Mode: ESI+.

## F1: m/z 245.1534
41.038: 10 (C3H5+)
43.019: 5 (C2H3O+)
51.023: 9 (C4H3+)
53.038: 6 (C4H5+)
55.017: 8 (C3H3O+)
55.054: 18 (C4H7+)
56.964: 25
58.960: 6
58.969: 5
65.039: 16 (C5H5+)
67.054: 21 (C5H7+)
73.028: 5 (C3H5O2+)
77.038: 53 (C6H5+)
79.054: 38 (C6H7+)
81.070: 6 (C6H9+)
91.054: 100 (C7H7+)
93.069: 13 (C7H9+)
95.085: 11 (C7H11+)
103.054: 25 (C8H7+)
104.060: 5
105.069: 20 (C8H9+)
115.054: 19 (C9H7+)
116.062: 9
117.069: 24 (C9H9+)
119.087: 6
127.053: 10 (C10H7+)
128.061: 45 (C10H8+•)
129.070: 27 (C10H9+)
130.078: 6
131.085: 15 (C10H11+)
141.071: 5
142.077: 12 (C11H10+•)
143.086: 6 (C11H11+)
145.102: 6 (C11H13+)
156.094: 6
157.101: 9 (C12H13+)
Assignment: The ion is C16H21O2+. tR 8.0 min.

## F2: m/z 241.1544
69.070: 1 (C5H9+)
81.044: 1 (C4H5N2+)
109.039: 3 (C5H5N2O+)
110.047: 1
123.091: 2 (C7H11N2+)
124.076: 1 (C7H10NO+)
127.051: 1 (C5H7N2O2+)
137.070: 1 (C7H9N2O+)
151.086: 4 (C8H11N2O+)
152.094: 4 (C8H12N2O+•)
155.080: 1 (C7H11N2O2+)
167.080: 1 (C8H11N2O2+)
169.097: 19 (C8H13N2O2+)
180.127: 1
205.132: 2 (C12H17N2O+)
206.141: 3 (C12H18N2O+•)
223.144: 11 (C12H19N2O2+)
241.155: 100 (precursor)
Assignment: Likely formula C12H20N2O3 ([M+H]+, ion C12H21N2O3+). Likely class: Diazines. tR 8.0 min.
Chance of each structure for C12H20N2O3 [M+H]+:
  0.29 CC(C)Cc1ncc(C(O)C(C)C)[n+]([O-])c1O
  0.14 CCC(C)(O)c1cnc(CC(C)C)c(=O)n1O
  0.57 none of these

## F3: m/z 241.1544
41.038: 5 (C3H5+)
54.033: 9 (C3H4N+)
57.069: 8 (C4H9+)
73.064: 21 (C4H9O+)
80.050: 12 (C5H6N+)
81.045: 18 (C4H5N2+)
82.029: 5 (C4H4NO+)
84.081: 6 (C5H10N+)
92.048: 5
96.080: 13 (C6H10N+)
106.065: 16 (C7H8N+)
109.039: 56 (C5H5N2O+)
110.047: 47 (C5H6N2O+•)
123.055: 12 (C6H7N2O+)
123.091: 21 (C7H11N2+)
124.075: 25 (C7H10NO+)
127.050: 22 (C5H7N2O2+)
133.076: 5
137.071: 100 (C7H9N2O+)
138.079: 12 (C7H10N2O+•)
151.086: 48 (C8H11N2O+)
152.094: 62 (C8H12N2O+•)
153.066: 13 (C7H9N2O2+)
153.102: 6 (C8H13N2O+)
163.086: 18 (C9H11N2O+)
163.122: 8 (C10H15N2+)
164.093: 7
169.097: 90 (C8H13N2O2+)
177.104: 5
180.126: 7
181.098: 19
191.117: 16 (C11H15N2O+)
205.135: 26
206.142: 31 (C12H18N2O+•)
223.144: 28 (C12H19N2O2+)
241.154: 46 (precursor)
Assignment: Likely formula C12H20N2O3 ([M+H]+, ion C12H21N2O3+). tR 8.0 min.
Chance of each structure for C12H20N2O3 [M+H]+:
  0.19 Neohydroxyaspergillic Acid, CC(C)Cc1ncc(C(O)C(C)C)n(O)c1=O
  0.16 CCC(C)(O)c1cnc(CC(C)C)c(=O)n1O
  0.65 none of these

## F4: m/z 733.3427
81.070: 10 (C6H9+)
93.069: 6 (C7H9+)
95.085: 8 (C7H11+)
105.017: 9 (C3H5O4+)
107.084: 6
117.069: 4 (C9H9+)
131.085: 6 (C10H11+)
159.117: 8 (C12H15+)
163.075: 9 (C10H11O2+)
163.148: 40 (C12H19+)
175.076: 4 (C11H11O2+)
179.107: 4
199.147: 47 (C15H19+)
209.133: 4 (C16H17+)
217.159: 10 (C15H21O+)
227.143: 21 (C16H19O+)
245.154: 100 (C16H21O2+)
263.163: 18 (C16H23O3+)
Assignment: The ion is C38H53O14+. Likely class: Carboxylic acids and derivatives. tR 8.0 min.

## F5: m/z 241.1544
41.038: 12 (C3H5+)
42.033: 4 (C2H4N+)
43.053: 17 (C3H7+)
54.033: 18 (C3H4N+)
55.054: 26 (C4H7+)
65.039: 5 (C5H5+)
66.032: 4
67.055: 9
68.049: 11 (C4H6N+)
73.065: 25 (C4H9O+)
80.049: 13 (C5H6N+)
81.045: 100 (C4H5N2+)
82.052: 17
82.064: 14
94.065: 25 (C6H8N+)
95.025: 5
95.060: 5 (C5H7N2+)
95.072: 4
96.079: 5
107.060: 14 (C6H7N2+)
109.039: 26 (C5H5N2O+)
109.076: 9 (C6H9N2+)
110.047: 80 (C5H6N2O+•)
113.035: 4 (C4H5N2O2+)
119.058: 5
121.039: 5 (C6H5N2O+)
123.056: 19 (C6H7N2O+)
135.055: 16
137.070: 63 (C7H9N2O+)
141.068: 5
148.062: 5
150.079: 5
161.104: 5
163.087: 10 (C9H11N2O+)
177.099: 5
191.119: 8
Assignment: Likely formula C12H20N2O3 ([M+H]+, ion C12H21N2O3+). Likely class: Diazines. tR 8.0 min.
Chance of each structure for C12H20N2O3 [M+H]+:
  0.23 CCC(C)(O)c1cnc(CC(C)C)c(=O)n1O
  0.19 Neohydroxyaspergillic Acid, CC(C)Cc1ncc(C(O)C(C)C)n(O)c1=O
  0.58 none of these

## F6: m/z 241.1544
44.049: 6 (C2H6N+)
55.054: 5 (C4H7+)
57.069: 6 (C4H9+)
58.028: 4 (C2H4NO+)
68.049: 7 (C4H6N+)
73.064: 12 (C4H9O+)
81.045: 20 (C4H5N2+)
82.065: 5 (C5H8N+)
84.081: 4 (C5H10N+)
94.065: 6 (C6H8N+)
96.080: 11 (C6H10N+)
106.064: 8 (C7H8N+)
109.039: 25 (C5H5N2O+)
110.047: 29 (C5H6N2O+•)
123.055: 5 (C6H7N2O+)
123.091: 14 (C7H11N2+)
124.075: 22 (C7H10NO+)
127.049: 13 (C5H7N2O2+)
137.070: 63 (C7H9N2O+)
138.078: 11 (C7H10N2O+•)
151.086: 21 (C8H11N2O+)
152.095: 71 (C8H12N2O+•)
153.063: 8
153.102: 7 (C8H13N2O+)
163.086: 16 (C9H11N2O+)
165.102: 5 (C9H13N2O+)
169.097: 100 (C8H13N2O2+)
191.117: 8 (C11H15N2O+)
205.133: 17 (C12H17N2O+)
206.142: 14 (C12H18N2O+•)
223.143: 10 (C12H19N2O2+)
241.154: 42 (precursor)
Assignment: Likely formula C12H20N2O3 ([M+H]+, ion C12H21N2O3+). tR 8.0 min.
Chance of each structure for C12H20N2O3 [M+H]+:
  0.19 Neohydroxyaspergillic Acid, CC(C)Cc1ncc(C(O)C(C)C)n(O)c1=O
  0.16 CCC(C)(O)c1cnc(CC(C)C)c(=O)n1O
  0.65 none of these

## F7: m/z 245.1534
41.037: 18
43.054: 6 (C3H7+)
47.013: 5 (CH3O2+)
55.017: 5 (C3H3O+)
55.054: 36 (C4H7+)
56.964: 40
58.969: 7
67.053: 33 (C5H7+)
68.057: 6
68.964: 9
77.039: 44 (C6H5+)
79.054: 49 (C6H7+)
80.964: 12
81.070: 22 (C6H9+)
91.054: 100 (C7H7+)
93.069: 9 (C7H9+)
95.085: 11 (C7H11+)
103.053: 21 (C8H7+)
105.069: 42 (C8H9+)
106.005: 5
107.015: 6
111.978: 6
112.062: 5
115.054: 35 (C9H7+)
116.061: 8
117.069: 13
128.061: 30 (C10H8+•)
129.069: 22 (C10H9+)
131.085: 13 (C10H11+)
133.100: 6 (C10H13+)
139.975: 5
142.078: 15 (C11H10+•)
143.086: 24 (C11H11+)
153.067: 7
155.083: 10
168.092: 6
Assignment: The ion is C16H21O2+. tR 8.0 min.

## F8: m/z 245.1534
55.054: 22 (C4H7+)
56.965: 40
67.055: 20 (C5H7+)
68.057: 13
69.070: 8 (C5H9+)
79.054: 47 (C6H7+)
81.069: 33 (C6H9+)
82.072: 8
91.054: 34 (C7H7+)
93.070: 47 (C7H9+)
95.085: 34 (C7H11+)
98.975: 13
103.053: 20 (C8H7+)
105.070: 100 (C8H9+)
117.070: 87 (C9H9+)
119.085: 26 (C9H11+)
121.100: 10 (C9H13+)
128.063: 7
129.070: 37 (C10H9+)
131.085: 80 (C10H11+)
133.102: 13
135.080: 8 (C9H11O+)
138.970: 8
142.966: 24
143.086: 60 (C11H11+)
143.970: 8
145.102: 23 (C11H13+)
149.059: 9 (C9H9O2+)
157.064: 15 (C11H9O+)
157.101: 46 (C12H13+)
159.116: 27 (C12H15+)
163.075: 7 (C10H11O2+)
171.079: 11 (C12H11O+)
171.116: 13 (C13H15+)
185.131: 10
199.148: 58 (C15H19+)
Assignment: The ion is C16H21O2+. Possibly an in-source product of F4. tR 8.0 min.

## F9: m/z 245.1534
41.038: 13 (C3H5+)
55.054: 100 (C4H7+)
56.964: 55
67.054: 59 (C5H7+)
79.054: 25 (C6H7+)
81.069: 37 (C6H9+)
91.054: 89 (C7H7+)
93.070: 74 (C7H9+)
95.085: 44 (C7H11+)
97.991: 15
103.053: 47
105.002: 15
105.069: 98 (C8H9+)
115.054: 18 (C9H7+)
116.061: 18 (C9H8+•)
117.069: 78 (C9H9+)
118.076: 16
119.085: 33 (C9H11+)
121.065: 13 (C8H9O+)
129.070: 68 (C10H9+)
131.085: 78 (C10H11+)
135.080: 17 (C9H11O+)
138.970: 25
141.070: 16 (C11H9+)
142.965: 45
143.085: 47 (C11H11+)
144.969: 15
145.101: 19 (C11H13+)
147.079: 32 (C10H11O+)
149.059: 19 (C9H9O2+)
157.100: 44 (C12H13+)
167.084: 17
171.116: 16 (C13H15+)
172.085: 19
185.133: 29 (C14H17+)
199.147: 95 (C15H19+)
Assignment: The ion is C16H21O2+. May be an in-source fragment of F4. tR 8.0 min.

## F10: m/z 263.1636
41.038: 10 (C3H5+)
44.997: 16 (CHO2+)
45.032: 8
53.001: 8 (C3HO+)
53.039: 33 (C4H5+)
54.903: 10
55.017: 20 (C3H3O+)
55.054: 83 (C4H7+)
57.033: 5 (C3H5O+)
57.069: 11 (C4H9+)
60.958: 16
67.054: 37 (C5H7+)
77.038: 59 (C6H5+)
79.053: 39 (C6H7+)
81.030: 5
81.070: 40 (C6H9+)
83.085: 11 (C6H11+)
91.054: 100 (C7H7+)
93.070: 30 (C7H9+)
95.085: 19 (C7H11+)
105.069: 39 (C8H9+)
115.054: 43 (C9H7+)
117.068: 25
129.071: 39
130.073: 5
131.085: 24 (C10H11+)
141.070: 10 (C11H9+)
142.079: 4
143.050: 8
143.086: 14 (C11H11+)
169.103: 5
175.075: 7 (C11H11O2+)
Assignment: The ion is C16H23O3+. May be an in-source fragment of F4. tR 8.0 min.

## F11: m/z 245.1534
56.965: 23
67.054: 20 (C5H7+)
69.070: 11 (C5H9+)
79.054: 18 (C6H7+)
81.070: 45 (C6H9+)
91.054: 15 (C7H7+)
93.070: 13 (C7H9+)
94.073: 9
95.085: 25 (C7H11+)
103.053: 13 (C8H7+)
105.069: 33 (C8H9+)
107.086: 15 (C8H11+)
111.042: 8
117.070: 28 (C9H9+)
119.085: 12 (C9H11+)
121.100: 9 (C9H13+)
129.070: 26 (C10H9+)
131.085: 25 (C10H11+)
133.064: 10 (C9H9O+)
133.102: 14
142.964: 14
143.085: 27 (C11H11+)
147.116: 9 (C11H15+)
149.060: 28 (C9H9O2+)
157.102: 24
159.116: 33 (C12H15+)
164.150: 9
168.092: 8
173.133: 14 (C13H17+)
175.075: 9 (C11H11O2+)
185.132: 16 (C14H17+)
199.148: 100 (C15H19+)
201.164: 11 (C15H21+)
227.145: 16
242.980: 8
245.153: 73 (precursor)
Assignment: The ion is C16H21O2+. tR 8.0 min.

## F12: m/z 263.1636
55.018: 9 (C3H3O+)
55.053: 22
67.053: 27 (C5H7+)
72.937: 20
79.055: 37
81.070: 85 (C6H9+)
83.048: 21 (C5H7O+)
85.029: 11 (C4H5O2+)
93.069: 26 (C7H9+)
95.048: 17
95.085: 53 (C7H11+)
99.079: 30
105.069: 30 (C8H9+)
107.084: 18 (C8H11+)
111.042: 15
117.070: 25 (C9H9+)
119.084: 10
121.102: 55
135.081: 9
143.086: 34 (C11H11+)
145.100: 37 (C11H13+)
147.080: 15 (C10H11O+)
149.062: 8
157.100: 9 (C12H13+)
159.115: 8
163.150: 30
165.090: 14 (C10H13O2+)
171.116: 19 (C13H15+)
175.115: 9
185.133: 19 (C14H17+)
191.079: 78
199.149: 81 (C15H19+)
217.160: 36
227.143: 40 (C16H19O+)
245.127: 11
245.153: 100 (C16H21O2+)
Assignment: The ion is C16H23O3+. tR 8.0 min.

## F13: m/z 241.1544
43.053: 29 (C3H7+)
53.039: 5 (C4H5+)
54.033: 20 (C3H4N+)
55.054: 21 (C4H7+)
65.038: 5 (C5H5+)
67.029: 7 (C3H3N2+)
69.044: 8 (C3H5N2+)
73.064: 16 (C4H9O+)
77.039: 14 (C6H5+)
80.049: 20 (C5H6N+)
81.023: 5
81.045: 100 (C4H5N2+)
82.052: 11
82.064: 12
83.059: 6
92.049: 6 (C6H6N+)
94.063: 10
95.072: 11
96.079: 6
106.053: 6
108.044: 13 (C6H6NO+)
109.038: 11
109.075: 7 (C6H9N2+)
110.047: 60 (C5H6N2O+•)
111.055: 8 (C5H7N2O+)
119.060: 7 (C7H7N2+)
120.067: 6
122.096: 5 (C8H12N+)
123.055: 9 (C6H7N2O+)
135.055: 6
136.110: 5
137.070: 69 (C7H9N2O+)
153.066: 5 (C7H9N2O2+)
164.093: 7
191.115: 9
205.134: 7 (C12H17N2O+)
Assignment: Likely formula C12H20N2O3 ([M+H]+, ion C12H21N2O3+). Likely class: Diazines. tR 8.0 min.
Chance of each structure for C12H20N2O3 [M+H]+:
  0.23 CCC(C)(O)c1cnc(CC(C)C)c(=O)n1O
  0.19 Neohydroxyaspergillic Acid, CC(C)Cc1ncc(C(O)C(C)C)n(O)c1=O
  0.58 none of these

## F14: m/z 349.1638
55.054: 11 (C4H7+)
67.055: 5 (C5H7+)
69.070: 6 (C5H9+)
79.053: 7 (C6H7+)
81.070: 39 (C6H9+)
83.086: 11 (C6H11+)
91.054: 16 (C7H7+)
93.070: 9 (C7H9+)
95.085: 11 (C7H11+)
99.081: 16 (C6H11O+)
105.069: 18 (C8H9+)
107.086: 7 (C8H11+)
117.070: 68 (C9H9+)
119.085: 40 (C9H11+)
121.100: 11 (C9H13+)
129.069: 28 (C10H9+)
131.085: 100 (C10H11+)
133.101: 18 (C10H13+)
135.115: 5
143.084: 20 (C11H11+)
145.100: 29 (C11H13+)
149.061: 6
157.101: 20 (C12H13+)
159.117: 14 (C12H15+)
161.059: 6 (C10H9O2+)
171.117: 23 (C13H15+)
173.132: 6 (C13H17+)
175.076: 7 (C11H11O2+)
177.090: 12 (C11H13O2+)
181.102: 9
183.117: 6 (C14H15+)
185.097: 11
185.131: 9
199.148: 95 (C15H19+)
227.143: 12 (C16H19O+)
245.154: 10 (C16H21O2+)
Assignment: The ion is C19H25O6+. tR 8.0 min.

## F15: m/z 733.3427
99.079: 6
123.043: 4
149.058: 5
163.111: 4 (C11H15O+)
163.147: 20 (C12H19+)
173.130: 5
181.088: 4
199.148: 17 (C15H19+)
217.158: 6 (C15H21O+)
227.142: 10 (C16H19O+)
245.154: 100 (C16H21O2+)
263.164: 23 (C16H23O3+)
331.154: 5 (C19H23O5+)
349.165: 41 (C19H25O6+)
367.176: 14 (C19H27O7+)
733.345: 12 (precursor)
Assignment: The ion is C38H53O14+. Likely class: Carboxylic acids and derivatives. tR 8.0 min.

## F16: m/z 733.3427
79.053: 6 (C6H7+)
81.070: 13 (C6H9+)
87.008: 7 (C3H3O3+)
105.017: 12 (C3H5O4+)
107.086: 9 (C8H11+)
145.101: 11 (C11H13+)
149.060: 4 (C9H9O2+)
157.099: 6
161.132: 8 (C12H17+)
163.075: 6 (C10H11O2+)
163.147: 42 (C12H19+)
165.092: 11
179.105: 6 (C11H15O2+)
185.132: 20 (C14H17+)
199.147: 72 (C15H19+)
217.160: 7
227.142: 21 (C16H19O+)
245.153: 100 (C16H21O2+)
246.154: 5
263.164: 25 (C16H23O3+)
264.164: 4
580.202: 5
Assignment: The ion is C38H53O14+. Likely class: Carboxylic acids and derivatives. tR 8.0 min.

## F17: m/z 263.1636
43.017: 15 (C2H3O+)
55.017: 21 (C3H3O+)
55.054: 44 (C4H7+)
67.054: 83 (C5H7+)
79.054: 80 (C6H7+)
81.033: 35 (C5H5O+)
81.069: 85 (C6H9+)
83.086: 19 (C6H11+)
91.054: 55 (C7H7+)
93.070: 64 (C7H9+)
94.073: 16
95.085: 100 (C7H11+)
99.082: 18
101.022: 16 (C4H5O3+)
105.070: 90 (C8H9+)
107.086: 35 (C8H11+)
115.054: 19 (C9H7+)
117.070: 32 (C9H9+)
119.084: 63 (C9H11+)
121.099: 18
123.080: 23 (C8H11O+)
129.071: 41
131.085: 36 (C10H11+)
133.064: 34 (C9H9O+)
142.079: 18
143.085: 25 (C11H11+)
145.100: 17 (C11H13+)
154.078: 17
157.065: 18
157.102: 24
158.109: 20 (C12H14+•)
161.096: 23 (C11H13O+)
174.076: 29
191.080: 48
199.148: 95 (C15H19+)
245.151: 16
Assignment: The ion is C16H23O3+. tR 8.0 min.

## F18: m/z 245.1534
67.054: 12 (C5H7+)
79.054: 26 (C6H7+)
81.070: 40 (C6H9+)
82.072: 9
91.054: 10 (C7H7+)
95.085: 17 (C7H11+)
97.991: 7
98.975: 10
105.069: 35 (C8H9+)
109.101: 10 (C8H13+)
117.070: 16 (C9H9+)
119.085: 20 (C9H11+)
121.099: 9
129.070: 9 (C10H9+)
131.085: 32 (C10H11+)
133.065: 9 (C9H9O+)
133.099: 8
142.965: 16
143.085: 20 (C11H11+)
145.100: 19 (C11H13+)
147.079: 8 (C10H11O+)
149.060: 44 (C9H9O2+)
157.102: 18
159.116: 33 (C12H15+)
161.134: 9
163.075: 8 (C10H11O2+)
165.090: 13 (C10H13O2+)
171.080: 11 (C12H11O+)
171.116: 12 (C13H15+)
175.075: 21 (C11H11O2+)
185.133: 15 (C14H17+)
189.089: 9
199.147: 100 (C15H19+)
201.161: 7
227.141: 39 (C16H19O+)
245.154: 83 (precursor)
Assignment: The ion is C16H21O2+. tR 8.0 min.

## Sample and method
Organism or sample type: Aspergillus section Flavi
Mass spectrometer: Agilent Quadrupole Time-of-Flight LC/MS
Material: agar culture plugs
Medium: Czapek yeast agar (CYA)
Extract: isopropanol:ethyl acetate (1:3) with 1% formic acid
Time: 7 days
Dataset: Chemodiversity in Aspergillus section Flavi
